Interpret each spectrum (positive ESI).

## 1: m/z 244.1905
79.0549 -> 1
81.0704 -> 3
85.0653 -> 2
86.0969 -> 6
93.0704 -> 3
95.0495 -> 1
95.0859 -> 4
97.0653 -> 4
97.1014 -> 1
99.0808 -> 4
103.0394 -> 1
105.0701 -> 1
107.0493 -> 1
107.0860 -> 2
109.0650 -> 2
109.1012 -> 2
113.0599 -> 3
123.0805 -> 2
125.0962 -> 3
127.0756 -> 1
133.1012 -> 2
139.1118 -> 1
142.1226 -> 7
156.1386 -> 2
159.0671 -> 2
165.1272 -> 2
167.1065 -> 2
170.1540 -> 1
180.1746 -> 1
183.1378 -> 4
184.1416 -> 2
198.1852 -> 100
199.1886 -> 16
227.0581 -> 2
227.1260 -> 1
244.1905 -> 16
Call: Likely formula C13H25NO3 ([M+H]+, ion C13H26NO3+). Class: Carboxylic acids and derivatives. (p = 0.99). RT = 2.8 min

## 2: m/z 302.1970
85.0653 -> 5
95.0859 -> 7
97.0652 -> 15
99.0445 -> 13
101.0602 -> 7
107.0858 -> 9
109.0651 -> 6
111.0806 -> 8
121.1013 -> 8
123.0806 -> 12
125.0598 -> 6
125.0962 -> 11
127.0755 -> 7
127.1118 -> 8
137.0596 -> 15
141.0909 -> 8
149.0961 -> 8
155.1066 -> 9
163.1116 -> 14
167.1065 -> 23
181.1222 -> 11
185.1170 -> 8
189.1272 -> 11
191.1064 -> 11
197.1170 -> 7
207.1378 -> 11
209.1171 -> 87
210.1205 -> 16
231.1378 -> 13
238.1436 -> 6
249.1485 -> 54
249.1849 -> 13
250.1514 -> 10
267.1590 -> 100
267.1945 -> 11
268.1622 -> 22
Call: Likely formula C15H24O5 ([M+NH4]+, ion C15H28NO5+). (p = 0.97). RT = 2.8 min

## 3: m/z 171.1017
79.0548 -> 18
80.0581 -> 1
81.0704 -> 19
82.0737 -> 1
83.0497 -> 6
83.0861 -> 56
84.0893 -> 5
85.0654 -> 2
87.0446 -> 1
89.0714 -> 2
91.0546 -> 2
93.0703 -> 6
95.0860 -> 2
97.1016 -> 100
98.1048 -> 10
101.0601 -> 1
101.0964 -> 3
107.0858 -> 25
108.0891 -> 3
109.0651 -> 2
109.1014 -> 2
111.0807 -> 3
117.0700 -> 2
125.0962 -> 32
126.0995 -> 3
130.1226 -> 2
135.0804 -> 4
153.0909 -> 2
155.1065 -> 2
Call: Composition C9H15O3+; not identified further. (p = 1.00). RT = 2.8 min

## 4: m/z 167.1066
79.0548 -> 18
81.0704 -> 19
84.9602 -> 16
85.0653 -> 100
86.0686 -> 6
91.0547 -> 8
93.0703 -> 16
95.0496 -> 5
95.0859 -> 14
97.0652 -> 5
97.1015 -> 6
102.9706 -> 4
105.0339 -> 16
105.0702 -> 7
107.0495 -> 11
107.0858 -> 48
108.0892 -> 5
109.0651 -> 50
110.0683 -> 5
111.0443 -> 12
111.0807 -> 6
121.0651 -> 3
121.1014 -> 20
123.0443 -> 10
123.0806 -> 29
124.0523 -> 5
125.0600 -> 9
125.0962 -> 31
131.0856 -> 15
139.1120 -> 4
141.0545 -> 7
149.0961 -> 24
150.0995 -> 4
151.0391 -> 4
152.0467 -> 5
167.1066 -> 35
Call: Composition C10H15O2+; not identified further. (p = 1.00). RT = 2.7 min

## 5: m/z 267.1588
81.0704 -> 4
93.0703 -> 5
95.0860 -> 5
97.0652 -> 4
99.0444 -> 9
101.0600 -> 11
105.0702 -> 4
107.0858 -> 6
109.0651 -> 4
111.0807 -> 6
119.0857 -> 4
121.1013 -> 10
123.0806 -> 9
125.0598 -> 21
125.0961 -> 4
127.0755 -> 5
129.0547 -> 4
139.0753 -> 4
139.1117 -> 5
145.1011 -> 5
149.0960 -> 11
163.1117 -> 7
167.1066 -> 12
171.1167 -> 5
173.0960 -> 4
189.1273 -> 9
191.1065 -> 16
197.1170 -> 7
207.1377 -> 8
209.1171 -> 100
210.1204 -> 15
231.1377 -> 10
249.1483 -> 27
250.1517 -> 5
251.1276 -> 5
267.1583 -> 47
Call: Composition C15H23O4+; not identified further. (p = 1.00). RT = 2.7 min

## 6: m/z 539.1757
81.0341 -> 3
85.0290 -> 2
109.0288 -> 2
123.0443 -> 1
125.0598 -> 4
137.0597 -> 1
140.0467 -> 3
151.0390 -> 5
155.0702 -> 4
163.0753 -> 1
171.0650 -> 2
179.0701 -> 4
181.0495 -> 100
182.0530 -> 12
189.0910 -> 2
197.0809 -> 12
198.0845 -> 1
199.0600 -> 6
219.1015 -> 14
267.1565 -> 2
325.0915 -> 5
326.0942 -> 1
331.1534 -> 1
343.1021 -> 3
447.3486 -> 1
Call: Likely formula C25H30O13 ([M+H]+, ion C25H31O13+). Class: Tannins. (p = 0.99). RT = 2.6 min.
Chance of each structure for C25H30O13 [M+H]+: COc1cc(C(=O)CCO)ccc1OC1OC(COC(=O)c2cc(OC)c(O)c(OC)c2)C(O)C(O)C1O (in silico), p=9%; COc1cc(C(=O)CCOC2OC(COC(=O)c3cc(OC)c(O)c(OC)c3)C(O)C(O)C2O)ccc1O (in silico), p=3%; not listed, p=88%

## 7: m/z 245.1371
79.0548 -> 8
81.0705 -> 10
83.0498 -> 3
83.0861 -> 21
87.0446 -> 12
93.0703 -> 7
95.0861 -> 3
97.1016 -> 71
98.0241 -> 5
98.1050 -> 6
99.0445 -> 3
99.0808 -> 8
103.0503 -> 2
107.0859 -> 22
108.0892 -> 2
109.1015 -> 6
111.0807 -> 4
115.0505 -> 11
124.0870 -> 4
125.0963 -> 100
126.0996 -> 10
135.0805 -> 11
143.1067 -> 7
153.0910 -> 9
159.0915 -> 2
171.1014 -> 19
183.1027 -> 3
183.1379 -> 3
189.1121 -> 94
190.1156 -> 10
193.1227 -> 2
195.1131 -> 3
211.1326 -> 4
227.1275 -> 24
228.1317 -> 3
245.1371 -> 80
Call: Composition C12H21O5+; not identified further. (p = 0.99). RT = 2.6 min

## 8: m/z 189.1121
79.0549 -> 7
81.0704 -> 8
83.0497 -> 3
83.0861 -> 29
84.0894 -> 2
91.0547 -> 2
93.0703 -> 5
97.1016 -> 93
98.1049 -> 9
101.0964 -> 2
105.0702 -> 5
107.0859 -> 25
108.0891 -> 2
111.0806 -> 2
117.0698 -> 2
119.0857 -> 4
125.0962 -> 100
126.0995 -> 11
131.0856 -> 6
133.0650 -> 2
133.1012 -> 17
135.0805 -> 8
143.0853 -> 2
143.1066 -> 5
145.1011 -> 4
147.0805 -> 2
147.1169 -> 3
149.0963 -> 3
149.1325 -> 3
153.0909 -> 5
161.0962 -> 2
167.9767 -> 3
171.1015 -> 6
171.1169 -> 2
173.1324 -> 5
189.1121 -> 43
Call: Likely formula C9H16O4 ([M+H]+, ion C9H17O4+). Class: Fatty Acyls. (p = 0.95). RT = 2.8 min.
Chance of each structure for C9H16O4 [M+H]+: Azelaic acid, O=C(O)CCCCCCCC(=O)O, p=49%; 3-ethylheptanedioic acid, CCC(CCCC(=O)O)CC(=O)O, p=3%; 3,4-dimethylheptanedioic acid, CC(CCC(=O)O)C(C)CC(=O)O, p=3%; not listed, p=45%

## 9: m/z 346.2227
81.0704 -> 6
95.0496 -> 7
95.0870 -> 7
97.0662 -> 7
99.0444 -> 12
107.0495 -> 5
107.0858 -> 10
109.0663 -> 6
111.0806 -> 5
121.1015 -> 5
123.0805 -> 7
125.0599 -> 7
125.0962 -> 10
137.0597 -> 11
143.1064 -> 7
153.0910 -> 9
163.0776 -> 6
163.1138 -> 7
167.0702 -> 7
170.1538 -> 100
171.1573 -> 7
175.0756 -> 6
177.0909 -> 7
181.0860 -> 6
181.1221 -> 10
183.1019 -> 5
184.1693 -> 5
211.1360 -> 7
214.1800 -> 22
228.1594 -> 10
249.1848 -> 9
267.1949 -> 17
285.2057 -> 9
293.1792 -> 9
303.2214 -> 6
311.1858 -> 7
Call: Composition C17H32NO6+; not identified further. (p = 0.92). RT = 2.8 min

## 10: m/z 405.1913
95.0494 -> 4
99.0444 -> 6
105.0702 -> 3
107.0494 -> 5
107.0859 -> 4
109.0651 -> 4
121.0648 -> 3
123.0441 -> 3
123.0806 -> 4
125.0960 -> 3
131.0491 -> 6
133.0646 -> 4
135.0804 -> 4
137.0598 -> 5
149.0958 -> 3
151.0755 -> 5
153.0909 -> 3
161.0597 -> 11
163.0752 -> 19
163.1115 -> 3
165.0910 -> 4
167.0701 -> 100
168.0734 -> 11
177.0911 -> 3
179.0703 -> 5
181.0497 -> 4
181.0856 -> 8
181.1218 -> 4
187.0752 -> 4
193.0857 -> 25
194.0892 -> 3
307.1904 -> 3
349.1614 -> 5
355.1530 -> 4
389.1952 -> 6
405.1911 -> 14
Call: Composition C22H29O7+; not identified further. (p = 1.00). RT = 2.7 min

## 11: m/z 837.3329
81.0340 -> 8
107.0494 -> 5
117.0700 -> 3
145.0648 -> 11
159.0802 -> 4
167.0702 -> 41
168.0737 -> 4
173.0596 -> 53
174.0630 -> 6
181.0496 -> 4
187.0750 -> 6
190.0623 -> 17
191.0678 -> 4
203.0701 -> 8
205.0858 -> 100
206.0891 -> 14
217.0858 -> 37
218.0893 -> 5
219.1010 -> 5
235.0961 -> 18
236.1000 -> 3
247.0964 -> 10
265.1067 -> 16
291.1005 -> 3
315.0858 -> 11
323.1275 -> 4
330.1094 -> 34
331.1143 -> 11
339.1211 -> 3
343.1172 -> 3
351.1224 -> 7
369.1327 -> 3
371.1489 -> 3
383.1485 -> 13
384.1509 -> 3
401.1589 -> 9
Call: Composition C44H53O16+; not identified further. (p = 1.00). RT = 2.7 min.
Chance of each structure for C22H26O8 [2M+H]+: syringaresinol, COc1cc(C2OCC3C(c4cc(OC)c(O)c(OC)c4)OCC23)cc(OC)c1O, p=30%; not listed, p=70%

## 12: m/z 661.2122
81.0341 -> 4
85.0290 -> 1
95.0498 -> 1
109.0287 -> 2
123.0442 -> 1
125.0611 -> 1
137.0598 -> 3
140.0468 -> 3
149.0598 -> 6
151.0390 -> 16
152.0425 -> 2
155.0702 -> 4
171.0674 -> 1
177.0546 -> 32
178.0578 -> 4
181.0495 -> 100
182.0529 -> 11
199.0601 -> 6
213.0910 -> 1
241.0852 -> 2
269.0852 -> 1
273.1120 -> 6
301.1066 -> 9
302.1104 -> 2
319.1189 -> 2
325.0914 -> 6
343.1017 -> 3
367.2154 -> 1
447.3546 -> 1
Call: Composition C32H37O15+; not identified further. (p = 0.98). RT = 2.9 min

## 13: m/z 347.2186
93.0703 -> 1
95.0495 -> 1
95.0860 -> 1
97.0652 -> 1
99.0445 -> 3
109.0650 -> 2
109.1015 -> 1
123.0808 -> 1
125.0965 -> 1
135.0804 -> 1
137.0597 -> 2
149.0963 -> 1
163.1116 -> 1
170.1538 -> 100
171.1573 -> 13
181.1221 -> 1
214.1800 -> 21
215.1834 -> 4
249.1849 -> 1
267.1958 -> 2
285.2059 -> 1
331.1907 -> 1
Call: Unknown. RT = 2.8 min

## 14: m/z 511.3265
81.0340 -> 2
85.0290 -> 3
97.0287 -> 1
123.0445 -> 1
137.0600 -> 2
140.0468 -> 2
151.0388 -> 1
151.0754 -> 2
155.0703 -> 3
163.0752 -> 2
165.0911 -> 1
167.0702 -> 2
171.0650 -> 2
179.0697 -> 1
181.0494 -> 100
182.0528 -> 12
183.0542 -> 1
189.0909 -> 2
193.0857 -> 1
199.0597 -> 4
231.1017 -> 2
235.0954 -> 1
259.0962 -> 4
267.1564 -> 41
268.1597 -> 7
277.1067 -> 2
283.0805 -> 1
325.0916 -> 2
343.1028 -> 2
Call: Composition C26H48NaO8+; not identified further. (p = 0.98). RT = 2.6 min.
Chance of each structure for C13H24O4 [2M+Na]+: Brassylic acid, O=C(O)CCCCCCCCCCCC(=O)O, p=30%; not listed, p=70%

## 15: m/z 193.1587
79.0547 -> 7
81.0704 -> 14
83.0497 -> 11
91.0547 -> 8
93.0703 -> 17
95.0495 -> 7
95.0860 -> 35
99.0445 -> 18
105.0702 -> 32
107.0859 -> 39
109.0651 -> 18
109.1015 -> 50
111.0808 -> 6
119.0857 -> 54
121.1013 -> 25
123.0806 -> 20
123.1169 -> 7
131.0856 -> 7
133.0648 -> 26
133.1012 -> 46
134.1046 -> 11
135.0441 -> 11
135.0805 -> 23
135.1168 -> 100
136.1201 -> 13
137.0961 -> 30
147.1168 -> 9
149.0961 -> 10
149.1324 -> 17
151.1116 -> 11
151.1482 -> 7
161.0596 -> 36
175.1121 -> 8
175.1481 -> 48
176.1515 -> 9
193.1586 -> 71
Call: Composition C13H21O+; not identified further. (p = 1.00). RT = 2.7 min

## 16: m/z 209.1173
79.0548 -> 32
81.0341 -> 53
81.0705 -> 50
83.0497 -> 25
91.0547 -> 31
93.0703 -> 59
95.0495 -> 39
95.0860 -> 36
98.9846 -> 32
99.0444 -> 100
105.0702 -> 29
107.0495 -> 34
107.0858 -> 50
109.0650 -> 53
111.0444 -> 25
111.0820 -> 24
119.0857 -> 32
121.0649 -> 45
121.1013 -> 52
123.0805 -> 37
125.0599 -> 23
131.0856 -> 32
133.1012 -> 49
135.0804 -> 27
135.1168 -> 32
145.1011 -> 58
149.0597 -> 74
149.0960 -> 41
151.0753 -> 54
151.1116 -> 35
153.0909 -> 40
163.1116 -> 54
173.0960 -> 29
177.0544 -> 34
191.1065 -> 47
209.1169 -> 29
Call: Composition C12H17O3+; not identified further. (p = 1.00). RT = 2.9 min

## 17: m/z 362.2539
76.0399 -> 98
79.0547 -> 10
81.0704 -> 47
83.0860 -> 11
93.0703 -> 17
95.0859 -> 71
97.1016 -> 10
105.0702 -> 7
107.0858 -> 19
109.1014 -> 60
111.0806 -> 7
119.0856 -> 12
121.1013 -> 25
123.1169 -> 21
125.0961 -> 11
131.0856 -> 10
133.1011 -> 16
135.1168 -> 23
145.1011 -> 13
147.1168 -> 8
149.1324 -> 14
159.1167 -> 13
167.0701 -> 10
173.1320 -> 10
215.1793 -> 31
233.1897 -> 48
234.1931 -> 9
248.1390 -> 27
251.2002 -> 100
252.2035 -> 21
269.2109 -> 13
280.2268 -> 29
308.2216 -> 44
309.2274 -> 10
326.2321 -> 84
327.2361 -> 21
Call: Likely formula C18H35NO6 ([M+H]+, ion C18H36NO6+). Class: Carboxylic acids and derivatives. (p = 0.98). RT = 2.9 min.
Chance of each structure for C18H35NO6 [M+H]+: O=C(O)CNC(=O)CCCCCCCC(O)C(O)CCCCCCO (in silico), p=16%; not listed, p=84%

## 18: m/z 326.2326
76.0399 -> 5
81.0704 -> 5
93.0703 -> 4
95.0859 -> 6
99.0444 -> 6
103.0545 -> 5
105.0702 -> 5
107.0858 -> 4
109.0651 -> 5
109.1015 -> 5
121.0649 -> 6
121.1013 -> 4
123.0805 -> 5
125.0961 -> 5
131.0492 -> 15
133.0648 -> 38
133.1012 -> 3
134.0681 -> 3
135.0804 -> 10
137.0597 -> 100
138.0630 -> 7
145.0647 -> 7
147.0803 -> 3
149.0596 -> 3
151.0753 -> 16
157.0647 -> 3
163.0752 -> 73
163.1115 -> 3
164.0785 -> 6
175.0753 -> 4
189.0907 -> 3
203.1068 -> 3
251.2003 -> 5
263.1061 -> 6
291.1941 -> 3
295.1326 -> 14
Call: Composition C18H32NO4+; not identified further. Class: Phenols. (p = 0.98). RT = 2.9 min

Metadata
Sample origin: Homo sapiens
MS platform: Q Exactive
Material: skin swab
Dataset: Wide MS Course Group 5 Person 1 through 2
